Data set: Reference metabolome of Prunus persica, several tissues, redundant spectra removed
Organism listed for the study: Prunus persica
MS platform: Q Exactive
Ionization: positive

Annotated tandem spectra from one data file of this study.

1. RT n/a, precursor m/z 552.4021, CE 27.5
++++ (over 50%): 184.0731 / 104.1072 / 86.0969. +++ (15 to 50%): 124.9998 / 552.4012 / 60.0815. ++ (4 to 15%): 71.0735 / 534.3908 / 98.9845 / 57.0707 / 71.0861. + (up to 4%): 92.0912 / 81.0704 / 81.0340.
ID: Fragments are those of a lysophosphatidylcholine. Mass fits LPC 20:0, C28H58NO7P, as [M+H]+.
Fragment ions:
- 552.4012 C28H59NO7P+ (precursor)
- 534.3908 C28H57NO6P+
- 184.0731 C5H15NO4P+
- 124.9998 C2H6O4P+
- 104.1072 C5H14NO+
- 98.9845 H4O4P+
- 86.0969 C5H12N+
- 71.0861 C5H11+
- 60.0815 C3H10N+
- 57.0707 C4H9+

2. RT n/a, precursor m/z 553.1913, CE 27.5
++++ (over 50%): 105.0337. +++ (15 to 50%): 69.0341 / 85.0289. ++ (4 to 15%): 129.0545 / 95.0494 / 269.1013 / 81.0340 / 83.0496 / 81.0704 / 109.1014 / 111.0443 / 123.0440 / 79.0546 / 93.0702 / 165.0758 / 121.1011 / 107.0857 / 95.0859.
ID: Composition C26H33O13+; not identified further. (p = 0.99).
Fragment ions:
- 269.1013 C13H17O6+
- 165.0758 C6H13O5+
- 129.0545 C6H9O3+
- 123.0440 C7H7O2+
- 121.1011 C9H13+
- 111.0443 C6H7O2+
- 109.1014 C8H13+
- 107.0857 C8H11+
- 105.0337 C7H5O+
- 95.0859 C7H11+
- 95.0494 C6H7O+
- 93.0702 C7H9+
- 85.0289 C4H5O2+
- 83.0496 C5H7O+
- 81.0704 C6H9+
- 81.0340 C5H5O+
- 79.0546 C6H7+
- 69.0341 C4H5O+

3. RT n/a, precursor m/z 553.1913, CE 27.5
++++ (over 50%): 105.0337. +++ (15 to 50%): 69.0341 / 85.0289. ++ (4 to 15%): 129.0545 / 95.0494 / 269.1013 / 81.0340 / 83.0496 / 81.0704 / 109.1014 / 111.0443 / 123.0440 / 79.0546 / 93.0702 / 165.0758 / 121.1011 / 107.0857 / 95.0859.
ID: Composition C26H33O13+; not identified further. (p = 0.99).
Fragment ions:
- 269.1013 C13H17O6+
- 165.0758 C6H13O5+
- 129.0545 C6H9O3+
- 123.0440 C7H7O2+
- 121.1011 C9H13+
- 111.0443 C6H7O2+
- 109.1014 C8H13+
- 107.0857 C8H11+
- 105.0337 C7H5O+
- 95.0859 C7H11+
- 95.0494 C6H7O+
- 93.0702 C7H9+
- 85.0289 C4H5O2+
- 83.0496 C5H7O+
- 81.0704 C6H9+
- 81.0340 C5H5O+
- 79.0546 C6H7+
- 69.0341 C4H5O+

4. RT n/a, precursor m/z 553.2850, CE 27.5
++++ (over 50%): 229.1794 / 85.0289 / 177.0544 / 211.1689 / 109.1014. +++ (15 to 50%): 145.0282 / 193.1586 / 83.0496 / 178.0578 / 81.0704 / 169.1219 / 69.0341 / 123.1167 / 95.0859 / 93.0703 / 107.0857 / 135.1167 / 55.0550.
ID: Composition C25H45O13+; not identified further. (p = 0.98).
Fragment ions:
- 229.1794 C13H25O3+
- 211.1689 C13H23O2+
- 193.1586 C13H21O+
- 177.0544 C10H9O3+
- 169.1219 C10H17O2+
- 145.0282 C9H5O2+
- 135.1167 C10H15+
- 123.1167 C9H15+
- 109.1014 C8H13+
- 107.0857 C8H11+
- 95.0859 C7H11+
- 93.0703 C7H9+
- 85.0289 C4H5O2+
- 83.0496 C5H7O+
- 81.0704 C6H9+
- 69.0341 C4H5O+
- 55.0550 C4H7+

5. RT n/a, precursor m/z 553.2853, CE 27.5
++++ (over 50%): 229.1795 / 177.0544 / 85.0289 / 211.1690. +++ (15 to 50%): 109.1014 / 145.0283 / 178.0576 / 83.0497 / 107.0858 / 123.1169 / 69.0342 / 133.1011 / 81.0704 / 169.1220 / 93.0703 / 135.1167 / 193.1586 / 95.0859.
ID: Composition C25H45O13+; not identified further. (p = 0.98).
Fragment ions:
- 229.1795 C13H25O3+
- 211.1690 C13H23O2+
- 193.1586 C13H21O+
- 177.0544 C10H9O3+
- 169.1220 C10H17O2+
- 145.0283 C9H5O2+
- 135.1167 C10H15+
- 133.1011 C10H13+
- 123.1169 C9H15+
- 109.1014 C8H13+
- 107.0858 C8H11+
- 95.0859 C7H11+
- 93.0703 C7H9+
- 85.0289 C4H5O2+
- 83.0497 C5H7O+
- 81.0704 C6H9+
- 69.0342 C4H5O+

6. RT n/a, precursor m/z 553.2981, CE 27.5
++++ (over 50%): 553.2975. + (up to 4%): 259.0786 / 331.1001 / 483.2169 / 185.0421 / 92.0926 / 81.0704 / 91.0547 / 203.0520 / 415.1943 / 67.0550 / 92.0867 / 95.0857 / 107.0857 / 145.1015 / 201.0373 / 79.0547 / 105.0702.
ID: Ion C27H46NaO10+, likely [M+Na]+ of C27H46O10; structure open. (p = 0.94).
Fragment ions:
- 553.2975 C27H46NaO10+ (precursor)
- 415.1943 C18H32NaO9+
- 331.1001 C12H20NaO9+
- 259.0786 C9H16NaO7+
- 203.0520 C6H12NaO6+
- 201.0373 C6H10NaO6+
- 185.0421 C6H10NaO5+
- 145.1015 C11H13+
- 107.0857 C8H11+
- 105.0702 C8H9+
- 95.0857 C7H11+
- 91.0547 C7H7+
- 81.0704 C6H9+
- 79.0547 C6H7+
- 67.0550 C5H7+

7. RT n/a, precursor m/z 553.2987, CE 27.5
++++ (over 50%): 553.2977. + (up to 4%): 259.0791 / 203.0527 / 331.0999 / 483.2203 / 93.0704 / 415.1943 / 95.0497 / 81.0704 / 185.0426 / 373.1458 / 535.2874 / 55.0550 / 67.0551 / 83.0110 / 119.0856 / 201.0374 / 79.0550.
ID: Ion C27H46NaO10+, likely [M+Na]+ of C27H46O10; structure open. (p = 0.91).
Fragment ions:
- 553.2977 C27H46NaO10+ (precursor)
- 535.2874 C27H44NaO9+
- 483.2203 C22H36NaO10+
- 415.1943 C18H32NaO9+
- 331.0999 C12H20NaO9+
- 259.0791 C9H16NaO7+
- 203.0527 C6H12NaO6+
- 201.0374 C6H10NaO6+
- 185.0426 C6H10NaO5+
- 119.0856 C9H11+
- 95.0497 C6H7O+
- 93.0704 C7H9+
- 83.0110 C2H4NaO2+
- 81.0704 C6H9+
- 79.0550 C6H7+
- 67.0551 C5H7+
- 55.0550 C4H7+

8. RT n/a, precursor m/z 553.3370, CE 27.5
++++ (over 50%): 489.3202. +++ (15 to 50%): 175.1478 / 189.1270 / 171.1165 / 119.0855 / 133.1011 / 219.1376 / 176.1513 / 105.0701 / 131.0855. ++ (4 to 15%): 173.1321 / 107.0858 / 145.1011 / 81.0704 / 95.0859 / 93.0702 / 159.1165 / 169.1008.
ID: Composition C30H49O9+; not identified further. (p = 0.99).
Fragment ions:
- 489.3202 C29H45O6+
- 219.1376 C14H19O2+
- 189.1270 C13H17O+
- 175.1478 C13H19+
- 173.1321 C13H17+
- 171.1165 C13H15+
- 169.1008 C13H13+
- 159.1165 C12H15+
- 145.1011 C11H13+
- 133.1011 C10H13+
- 131.0855 C10H11+
- 119.0855 C9H11+
- 107.0858 C8H11+
- 105.0701 C8H9+
- 95.0859 C7H11+
- 93.0702 C7H9+
- 81.0704 C6H9+

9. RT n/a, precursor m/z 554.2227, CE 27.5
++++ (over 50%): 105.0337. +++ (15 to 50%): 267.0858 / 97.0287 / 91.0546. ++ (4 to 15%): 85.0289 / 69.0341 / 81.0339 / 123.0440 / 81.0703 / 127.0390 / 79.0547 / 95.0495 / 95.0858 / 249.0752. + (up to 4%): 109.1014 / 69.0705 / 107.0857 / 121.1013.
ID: Ion C26H36NO12+, likely [M+NH4]+ of C26H32O12; structure open. Likely class: Organooxygen compounds. (p = 0.96).
Chance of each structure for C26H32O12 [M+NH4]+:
- 0.21 O=C(OCC1OC(OCC2OC(OCc3ccccc3)C(O)C(O)C2O)C(O)C(O)C1O)c1ccccc1
- 0.79 none of these
Fragment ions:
- 267.0858 C13H15O6+
- 249.0752 C13H13O5+
- 127.0390 C6H7O3+
- 123.0440 C7H7O2+
- 105.0337 C7H5O+
- 97.0287 C5H5O2+
- 95.0858 C7H11+
- 95.0495 C6H7O+
- 91.0546 C7H7+
- 85.0289 C4H5O2+
- 81.0703 C6H9+
- 81.0339 C5H5O+
- 79.0547 C6H7+
- 69.0341 C4H5O+

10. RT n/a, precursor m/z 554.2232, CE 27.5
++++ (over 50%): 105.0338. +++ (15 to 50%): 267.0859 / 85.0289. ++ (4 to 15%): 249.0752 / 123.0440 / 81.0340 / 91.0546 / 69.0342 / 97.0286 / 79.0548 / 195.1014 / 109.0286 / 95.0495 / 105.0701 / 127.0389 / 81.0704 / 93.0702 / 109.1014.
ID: Ion C26H36NO12+, likely [M+NH4]+ of C26H32O12; structure open. Likely class: Organooxygen compounds. (p = 0.96).
Chance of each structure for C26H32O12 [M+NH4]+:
- 0.21 O=C(OCC1OC(OCC2OC(OCc3ccccc3)C(O)C(O)C2O)C(O)C(O)C1O)c1ccccc1
- 0.79 none of these
Fragment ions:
- 267.0859 C13H15O6+
- 249.0752 C13H13O5+
- 195.1014 C11H15O3+
- 127.0389 C6H7O3+
- 123.0440 C7H7O2+
- 109.1014 C8H13+
- 109.0286 C6H5O2+
- 105.0701 C8H9+
- 105.0338 C7H5O+
- 97.0286 C5H5O2+
- 95.0495 C6H7O+
- 93.0702 C7H9+
- 91.0546 C7H7+
- 85.0289 C4H5O2+
- 81.0704 C6H9+
- 81.0340 C5H5O+
- 79.0548 C6H7+
- 69.0342 C4H5O+

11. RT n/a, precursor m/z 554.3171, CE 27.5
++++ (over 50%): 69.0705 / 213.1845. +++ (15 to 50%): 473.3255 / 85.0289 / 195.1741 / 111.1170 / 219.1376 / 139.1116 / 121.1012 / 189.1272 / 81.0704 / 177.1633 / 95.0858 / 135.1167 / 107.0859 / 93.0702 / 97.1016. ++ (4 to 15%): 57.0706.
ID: Ion C25H48NO12+, likely [M+NH4]+ of C25H44O12; structure open. (p = 0.97).
Fragment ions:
- 219.1376 C14H19O2+
- 213.1845 C13H25O2+
- 195.1741 C13H23O+
- 189.1272 C13H17O+
- 177.1633 C13H21+
- 139.1116 C9H15O+
- 135.1167 C10H15+
- 121.1012 C9H13+
- 111.1170 C8H15+
- 107.0859 C8H11+
- 97.1016 C7H13+
- 95.0858 C7H11+
- 93.0702 C7H9+
- 85.0289 C4H5O2+
- 81.0704 C6H9+
- 69.0705 C5H9+
- 57.0706 C4H9+

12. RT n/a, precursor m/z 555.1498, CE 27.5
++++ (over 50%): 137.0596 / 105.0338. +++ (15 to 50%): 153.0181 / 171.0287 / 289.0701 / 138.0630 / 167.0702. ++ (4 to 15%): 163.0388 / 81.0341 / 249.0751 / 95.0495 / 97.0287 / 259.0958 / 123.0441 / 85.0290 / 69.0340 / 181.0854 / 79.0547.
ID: Composition C28H27O12+; not identified further. (p = 1.00).
Fragment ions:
- 289.0701 C15H13O6+
- 259.0958 C15H15O4+
- 249.0751 C13H13O5+
- 181.0854 C10H13O3+
- 171.0287 C7H7O5+
- 167.0702 C9H11O3+
- 163.0388 C9H7O3+
- 153.0181 C7H5O4+
- 137.0596 C8H9O2+
- 123.0441 C7H7O2+
- 105.0338 C7H5O+
- 97.0287 C5H5O2+
- 95.0495 C6H7O+
- 85.0290 C4H5O2+
- 81.0341 C5H5O+
- 79.0547 C6H7+
- 69.0340 C4H5O+
